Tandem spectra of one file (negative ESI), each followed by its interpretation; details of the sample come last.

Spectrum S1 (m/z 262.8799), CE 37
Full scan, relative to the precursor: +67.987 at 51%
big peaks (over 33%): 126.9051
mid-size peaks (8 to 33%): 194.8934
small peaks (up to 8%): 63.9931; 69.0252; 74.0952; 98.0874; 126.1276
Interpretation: Unknown. Observed at 490 s.

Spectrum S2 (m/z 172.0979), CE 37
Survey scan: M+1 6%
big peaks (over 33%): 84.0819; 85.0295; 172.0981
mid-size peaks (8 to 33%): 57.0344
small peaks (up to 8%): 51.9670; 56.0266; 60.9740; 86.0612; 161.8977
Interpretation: Ion C8H14NO3-, likely [M-H]- of C8H15NO3; structure open. Confidence 0.99. Observed at 493 s.
Structure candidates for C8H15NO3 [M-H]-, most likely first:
- CC(C)(C(=O)O)N1CCOCC1, p=33%
- not listed, p=67%
Peak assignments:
- 57.0344: C3H5O-
- 84.0819: C5H10N- (loss of C3H4O3)
- 85.0295: C4H5O2- (loss of C4H9NO)
- 86.0612: C4H8NO- (loss of C4H6O2)
- 172.0981: C8H14NO3- precursor

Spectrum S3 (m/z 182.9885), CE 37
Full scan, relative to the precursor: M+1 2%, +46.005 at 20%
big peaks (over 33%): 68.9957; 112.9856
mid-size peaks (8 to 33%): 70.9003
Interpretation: Composition C3HF6O2-; not identified further. Likely class: Organooxygen compounds. Confidence 0.99. Observed at 495 s.
Peak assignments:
- 68.9957: CF3-
- 112.9856: C2F3O2- (loss of CHF3)

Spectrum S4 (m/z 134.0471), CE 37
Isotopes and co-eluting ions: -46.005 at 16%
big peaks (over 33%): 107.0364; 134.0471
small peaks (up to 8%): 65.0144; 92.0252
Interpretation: Composition C5H4N5-; not identified further. Confidence 1.00. Observed at 496 s.
Peak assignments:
- 65.0144: C3HN2- (loss of C2H3N3)
- 92.0252: C4H2N3- (loss of CH2N2)
- 107.0364: C4H3N4- (loss of HCN)
- 134.0471: C5H4N5- precursor

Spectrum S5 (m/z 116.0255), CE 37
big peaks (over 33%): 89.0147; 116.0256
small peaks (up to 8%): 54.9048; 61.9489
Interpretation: Ion C6H2N3-, likely [M-H]- of C6H3N3; structure open. Confidence 0.92. Observed at 510 s.

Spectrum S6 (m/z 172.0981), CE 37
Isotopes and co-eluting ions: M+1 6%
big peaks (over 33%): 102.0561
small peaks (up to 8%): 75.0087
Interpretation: Ion C8H14NO3-, likely [M-H]- of C8H15NO3; structure open. Likely class: Carboxylic acids and derivatives. Confidence 0.98. Observed at 512 s.
Peak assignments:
- 75.0087: C2H3O3- (loss of C6H11N)
- 102.0561: C4H8NO2- (loss of C4H6O)

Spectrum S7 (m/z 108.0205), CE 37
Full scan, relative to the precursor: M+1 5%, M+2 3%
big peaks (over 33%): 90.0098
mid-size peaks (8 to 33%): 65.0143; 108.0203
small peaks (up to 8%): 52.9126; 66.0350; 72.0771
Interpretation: Ion C4H2N3O-, likely [M-H]- of C4H3N3O; structure open. Confidence 0.98. Observed at 515 s.
Structure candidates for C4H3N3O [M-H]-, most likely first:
- 2-[amino(hydroxy)methylidene]propanedinitrile, N#CC(C#N)=C(N)O, p=20%
- N#CCC(C#N)=NO (in silico), p=11%
- 2-[(hydroxyamino)methylidene]propanedinitrile, N#CC(C#N)=CNO, p=7%
- not listed, p=62%
Peak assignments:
- 65.0143: C3HN2- (loss of HNCO)
- 90.0098: C4N3- (loss of H2O)
- 108.0203: C4H2N3O- precursor

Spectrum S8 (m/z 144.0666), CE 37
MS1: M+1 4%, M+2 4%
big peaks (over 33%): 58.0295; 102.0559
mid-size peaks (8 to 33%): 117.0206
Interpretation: Ion C6H10NO3-, likely [M-H]- of C6H11NO3; structure open. Likely class: Carboxylic acids and derivatives. Confidence 1.00. Observed at 515 s.
Structure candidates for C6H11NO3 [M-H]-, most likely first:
- 4-acetamidobutanoate, CC(=O)NCCCC(=O)O, p=31%
- 3-acetamidobutanoic acid, CC(=O)NC(C)CC(=O)O, p=12%
- 2-acetamidobutanoic acid, CCC(NC(C)=O)C(=O)O, p=6%
- not listed, p=51%
Peak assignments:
- 58.0295: C2H4NO- (loss of C4H6O2)
- 102.0559: C4H8NO2- (loss of C2H2O)

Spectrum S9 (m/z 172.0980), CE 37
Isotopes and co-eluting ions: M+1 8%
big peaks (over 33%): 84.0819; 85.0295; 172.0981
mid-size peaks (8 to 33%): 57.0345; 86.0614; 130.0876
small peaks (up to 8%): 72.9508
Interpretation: Ion C8H14NO3-, likely [M-H]- of C8H15NO3; structure open. Confidence 0.99. Observed at 517 s.
Structure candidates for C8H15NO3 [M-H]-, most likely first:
- CC(C)(C(=O)O)N1CCOCC1, p=33%
- not listed, p=67%
Peak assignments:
- 57.0345: C3H5O-
- 84.0819: C5H10N- (loss of C3H4O3)
- 85.0295: C4H5O2- (loss of C4H9NO)
- 86.0614: C4H8NO- (loss of C4H6O2)
- 130.0876: C6H12NO2- (loss of C2H2O)
- 172.0981: C8H14NO3- precursor

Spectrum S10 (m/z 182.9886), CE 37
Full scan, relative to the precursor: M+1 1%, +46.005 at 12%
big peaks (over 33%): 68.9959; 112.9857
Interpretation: Composition C3HF6O2-; not identified further. Confidence 0.93. Observed at 520 s.
Peak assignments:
- 68.9959: CF3-
- 112.9857: C2F3O2- (loss of CHF3)

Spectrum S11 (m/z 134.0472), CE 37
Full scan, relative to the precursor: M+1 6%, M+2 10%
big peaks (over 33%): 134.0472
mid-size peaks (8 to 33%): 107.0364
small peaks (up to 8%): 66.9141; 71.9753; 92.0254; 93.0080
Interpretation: Composition C5H4N5-; not identified further. Confidence 1.00. Observed at 521 s.
Peak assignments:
- 92.0254: C4H2N3- (loss of CH2N2)
- 107.0364: C4H3N4- (loss of HCN)
- 134.0472: C5H4N5- precursor

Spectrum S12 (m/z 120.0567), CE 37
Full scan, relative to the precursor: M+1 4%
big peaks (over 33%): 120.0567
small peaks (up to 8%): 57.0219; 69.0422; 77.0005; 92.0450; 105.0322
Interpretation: Not annotated. Observed at 525 s.

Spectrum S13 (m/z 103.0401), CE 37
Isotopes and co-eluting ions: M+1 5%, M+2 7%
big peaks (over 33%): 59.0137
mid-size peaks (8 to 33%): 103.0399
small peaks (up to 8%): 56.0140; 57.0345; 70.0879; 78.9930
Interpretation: Composition C4H7O3-; not identified further. Confidence 1.00. Observed at 531 s.
Peak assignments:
- 57.0345: C3H5O- (loss of CH2O2)
- 59.0137: C2H3O2- (loss of C2H4O)
- 103.0399: C4H7O3- precursor

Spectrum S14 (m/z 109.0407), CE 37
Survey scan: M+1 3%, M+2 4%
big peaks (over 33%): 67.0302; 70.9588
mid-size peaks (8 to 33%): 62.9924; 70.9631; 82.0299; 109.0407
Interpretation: Ion C5H5N2O-, likely [M-H]- of C5H6N2O; structure open. Confidence 0.98. Observed at 531 s.
Structure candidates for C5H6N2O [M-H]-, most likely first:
- 1-Acetylimidazole, CC(=O)n1ccnc1, p=34%
- N-[(Z)-2-cyanoethenyl]acetamide, CC(=O)NC=CC#N, p=3%
- not listed, p=63%
Peak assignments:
- 67.0302: C3H3N2- (loss of C2H2O)
- 82.0299: C4H4NO- (loss of HCN)
- 109.0407: C5H5N2O- precursor

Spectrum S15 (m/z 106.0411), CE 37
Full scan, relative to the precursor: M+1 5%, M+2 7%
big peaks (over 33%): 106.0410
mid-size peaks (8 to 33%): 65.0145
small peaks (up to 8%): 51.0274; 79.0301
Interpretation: Ion C5H4N3-, likely [M-H]- of C5H5N3; structure open. Confidence 0.95. Observed at 532 s.
Structure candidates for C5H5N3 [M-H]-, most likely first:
- 5H-imidazo[1,2-b]pyrazole, c1cn2[nH]ccc2n1, p=24%
- 5-methyl-1H-pyrazole-3-carbonitrile, Cc1cc(C#N)n[nH]1, p=4%
- not listed, p=72%
Peak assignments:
- 65.0145: C3HN2- (loss of C2H3N)
- 79.0301: C4H3N2- (loss of HCN)
- 106.0410: C5H4N3- precursor

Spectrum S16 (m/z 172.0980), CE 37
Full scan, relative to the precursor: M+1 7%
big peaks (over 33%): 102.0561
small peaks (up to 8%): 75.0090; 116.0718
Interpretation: Ion C8H14NO3-, likely [M-H]- of C8H15NO3; structure open. Likely class: Carboxylic acids and derivatives. Confidence 0.98. Observed at 537 s.
Peak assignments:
- 75.0090: C2H3O3- (loss of C6H11N)
- 102.0561: C4H8NO2- (loss of C4H6O)

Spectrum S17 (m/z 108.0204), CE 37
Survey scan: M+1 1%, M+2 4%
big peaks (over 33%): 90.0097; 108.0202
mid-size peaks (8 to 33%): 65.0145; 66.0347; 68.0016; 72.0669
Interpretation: Ion C4H2N3O-, likely [M-H]- of C4H3N3O; structure open. Confidence 0.98. Observed at 539 s.
Structure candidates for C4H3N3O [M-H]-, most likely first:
- 2-[amino(hydroxy)methylidene]propanedinitrile, N#CC(C#N)=C(N)O, p=20%
- N#CCC(C#N)=NO (in silico), p=11%
- 2-[(hydroxyamino)methylidene]propanedinitrile, N#CC(C#N)=CNO, p=7%
- not listed, p=62%
Peak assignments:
- 65.0145: C3HN2- (loss of HNCO)
- 90.0097: C4N3- (loss of H2O)
- 108.0202: C4H2N3O- precursor

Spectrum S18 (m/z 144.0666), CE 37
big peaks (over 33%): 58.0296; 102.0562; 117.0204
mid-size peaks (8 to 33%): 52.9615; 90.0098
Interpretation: Ion C6H10NO3-, likely [M-H]- of C6H11NO3; structure open. Likely class: Carboxylic acids and derivatives. Confidence 0.98. Observed at 540 s.
Structure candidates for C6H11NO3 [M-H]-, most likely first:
- 4-acetamidobutanoate, CC(=O)NCCCC(=O)O, p=31%
- 3-acetamidobutanoic acid, CC(=O)NC(C)CC(=O)O, p=12%
- 2-acetamidobutanoic acid, CCC(NC(C)=O)C(=O)O, p=6%
- not listed, p=51%
Peak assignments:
- 58.0296: C2H4NO- (loss of C4H6O2)
- 102.0562: C4H8NO2- (loss of C2H2O)

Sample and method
Species: Mus musculus
Mass spectrometer: Thermo Q Exactive Plus Orbitrap
Treatment: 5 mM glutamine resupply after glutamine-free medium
Material: primary hepatocytes
Genotype: GLS2 knockout
Time: 60 min after glutamine
Sample: chromatography: Other; HILICpak VT50 2D column (150 mm x 2.0 mm, 5 µm particle size, Shodex, Japan)
Study: GLS2KO vs WT mouse hepatocytes
